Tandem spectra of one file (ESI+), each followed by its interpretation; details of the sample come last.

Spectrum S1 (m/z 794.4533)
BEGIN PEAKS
#1 71.0498 177 <C4H7O+>
#2 75.0447 64 <C3H7O2+>
#3 83.0497 98 <C5H7O+>
#4 85.0290 726 <C4H5O2+>
#5 111.0445 100 <C6H7O2+>
#6 123.1170 66 <C9H15+>
#7 127.0390 99 <C6H7O3+>
#8 129.0548 605 <C6H9O3+>
#9 145.0496 141 <C6H9O4+>
#10 147.0653 452 <C6H11O4+>
#11 147.1169 42 <C11H15+>
#12 149.1327 70 <C11H17+>
#13 161.1328 52 <C12H17+>
#14 163.0603 66 <C6H11O5+>
#15 175.1485 58 <C13H19+>
#16 189.1638 101 <C14H21+>
#17 215.1804 45 <C16H23+>
#18 255.0859 84 <C12H15O6+>
#19 271.2419 1000 <C20H31+>
#20 273.0970 101 <C12H17O7+>
#21 309.1182 144 <C12H21O9+>
END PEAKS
Ion C38H68NO16+, likely [M+NH4]+ of C38H64O16; structure open. Retention time: 5.6 min.

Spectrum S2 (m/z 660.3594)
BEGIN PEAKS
#1 129.0548 90 <C6H9O3+>
#2 147.0652 43 <C6H11O4+>
#3 163.1117 42 <C11H15O+>
#4 253.1949 74 <C19H25+>
#5 271.2055 351 <C19H27O+>
#6 289.2159 64 <C19H29O2+>
#7 299.2005 371 <C20H27O2+>
#8 301.2158 45 <C20H29O2+>
#9 317.2110 1000 <C20H29O3+>
#10 335.2215 472 <C20H31O4+>
END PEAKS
Ion C32H54NO13+, likely [M+NH4]+ of C32H50O13; structure open. Retention time: 5.6 min.

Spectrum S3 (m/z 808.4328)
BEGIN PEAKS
#1 71.0498 100 <C4H7O+>
#2 83.0497 47 <C5H7O+>
#3 85.0289 304 <C4H5O2+>
#4 95.0860 42 <C7H11+>
#5 109.1015 68 <C8H13+>
#6 111.0444 47 <C6H7O2+>
#7 129.0547 258 <C6H9O3+>
#8 147.0652 129 <C6H11O4+>
#9 193.1224 168 <C12H17O2+>
#10 257.2262 322 <C19H29+>
#11 275.2368 60 <C19H31O+>
#12 285.2213 107 <C20H29O+>
#13 303.2317 1000 <C20H31O2+>
#14 309.1179 42 <C12H21O9+>
#15 321.2424 147 <C20H33O3+>
END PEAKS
Ion C38H66NO17+, likely [M+NH4]+ of C38H62O17; structure open. Retention time: 5.6 min.

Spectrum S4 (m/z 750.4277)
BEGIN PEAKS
#1 85.0289 72 <C4H5O2+>
#2 129.0548 57 <C6H9O3+>
#3 131.0856 56 <C10H11+>
#4 259.1693 171 <C17H23O2+>
#5 269.1899 253 <C19H25O+>
#6 287.2006 112 <C19H27O2+>
#7 305.2112 61 <C19H29O3+>
#8 315.1954 189 <C20H27O3+>
#9 333.2059 382 <C20H29O4+>
#10 351.2165 164 <C20H31O5+>
#11 407.2791 1000 <C24H39O5+>
END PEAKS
Ion C36H64NO15+, likely [M+NH4]+ of C36H60O15; structure open. Retention time: 5.7 min.

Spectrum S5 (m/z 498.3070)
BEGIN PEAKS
#1 81.0705 153 <C6H9+>
#2 207.1381 107 <C13H19O2+>
#3 221.1538 118 <C14H21O2+>
#4 255.2107 407 <C19H27+>
#5 273.2210 46 <C19H29O+>
#6 283.2058 62
#7 301.2162 1000 <C20H29O2+ loss of C6H15NO6>
END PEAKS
Ion C26H44NO8+, likely [M+NH4]+ of C26H40O8; structure open. Retention time: 5.7 min.

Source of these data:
Organism or sample type: Stokesia
Mass spectrometer: Orbitrap Fusion
Sample: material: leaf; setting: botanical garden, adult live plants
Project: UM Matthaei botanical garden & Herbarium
